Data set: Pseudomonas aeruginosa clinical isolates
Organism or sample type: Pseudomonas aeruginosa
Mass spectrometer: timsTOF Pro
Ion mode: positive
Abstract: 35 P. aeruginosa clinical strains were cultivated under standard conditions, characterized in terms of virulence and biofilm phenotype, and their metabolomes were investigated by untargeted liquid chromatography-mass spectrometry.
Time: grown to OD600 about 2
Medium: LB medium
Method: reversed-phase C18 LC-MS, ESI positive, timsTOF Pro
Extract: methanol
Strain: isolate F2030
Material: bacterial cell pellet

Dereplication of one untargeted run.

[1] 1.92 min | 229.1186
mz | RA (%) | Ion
70.064 | 8 | C4H8N+
72.080 | 81 | C4H10N+
84.044 | 100 | C4H6NO+
118.086 | 32 | C5H12NO2+
155.117 | 5 | C8H15N2O+ loss of C2H2O3
183.114 | 22 | 
184.109 | 14 | 
Interpretation: Ion formula C10H17N2O4+; adduct and structure open.

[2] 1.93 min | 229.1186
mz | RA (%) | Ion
55.054 | 7 | C4H7+
56.049 | 10 | C3H6N+
72.080 | 74 | C4H10N+
73.084 | 6 | 
84.044 | 100 | C4H6NO+
118.087 | 46 | C5H12NO2+
138.093 | 7 | 
183.113 | 34 | C9H15N2O2+ loss of CH2O2
184.109 | 19 | 
Interpretation: Ion formula C10H17N2O4+; adduct and structure open.

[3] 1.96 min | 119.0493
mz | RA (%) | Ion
51.023 | 11 | C4H3+ loss of C4H4O
55.053 | 18 | 
56.049 | 20 | 
58.064 | 17 | 
63.023 | 11 | C5H3+ loss of C3H4O
65.039 | 40 | C5H5+ loss of C3H2O
72.081 | 8 | 
75.022 | 11 | 
77.040 | 6 | 
82.068 | 5 | 
91.054 | 100 | C7H7+ loss of CO
92.058 | 14 | 
101.063 | 8 | 
119.049 | 55 | C8H7O+ (precursor)
Interpretation: Ion formula C8H7O+; adduct and structure open. Possibly formed in the source.

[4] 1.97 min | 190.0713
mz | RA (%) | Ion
56.049 | 25 | C3H6N+
70.065 | 15 | C4H8N+
84.045 | 100 | C4H6NO+
84.079 | 13 | 
91.055 | 22 | 
117.056 | 12 | 
118.065 | 13 | 
130.050 | 64 | C5H8NO3+ loss of C2H4O2
131.052 | 25 | 
143.074 | 22 | 
144.068 | 12 | 
154.065 | 14 | 
171.093 | 28 | 
172.094 | 16 | 
Interpretation: C7H12NO5+; most likely C7H11NO5 as [M+H]+. No structure assigned. Likely class: Carboxylic acids and derivatives.
Structure candidates for C7H11NO5 [M+H]+, most likely first: 0.34 N-acetyl-dl-glutamic acid, CC(=O)NC(CCC(=O)O)C(=O)O; 0.05 5-acetyloxy-4-amino-5-oxopentanoic acid, CC(=O)OC(=O)C(N)CCC(=O)O; 0.61 something else

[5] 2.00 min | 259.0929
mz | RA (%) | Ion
56.049 | 15 | C3H6N+
72.079 | 5 | 
84.044 | 74 | C4H6NO+
84.080 | 26 | C5H10N+
85.049 | 6 | 
86.096 | 100 | C5H12N+
91.054 | 5 | C7H7+
97.066 | 5 | C6H9O+
129.102 | 5 | C6H13N2O+
130.050 | 59 | C5H8NO3+
136.075 | 15 | C8H10NO+
147.077 | 64 | C5H11N2O3+
148.060 | 14 | C5H10NO4+
213.123 | 5 | 
Interpretation: Ion formula C10H15N2O6+; adduct and structure open. Likely class: Carboxylic acids and derivatives.
